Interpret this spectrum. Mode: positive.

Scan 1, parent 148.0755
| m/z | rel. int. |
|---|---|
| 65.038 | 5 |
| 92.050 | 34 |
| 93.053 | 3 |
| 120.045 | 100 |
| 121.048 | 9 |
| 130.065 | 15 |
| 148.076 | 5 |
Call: Ion formula C9H10NO+; adduct and structure open. Estimated probability 1.00. Retention 11.3 min.
Peak formulas, by exact mass: 65.038 C5H5+ loss of C4H5NO | 92.050 C6H6N+ loss of C3H4O | 120.045 C7H6NO+ loss of C2H4 | 130.065 C9H8N+ loss of H2O | 148.076 C9H10NO+ precursor

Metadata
Instrument: maXis
Preparation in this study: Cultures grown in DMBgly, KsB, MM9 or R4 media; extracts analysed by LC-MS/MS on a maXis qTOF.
Run type: medium control
Medium: DMBgly
Data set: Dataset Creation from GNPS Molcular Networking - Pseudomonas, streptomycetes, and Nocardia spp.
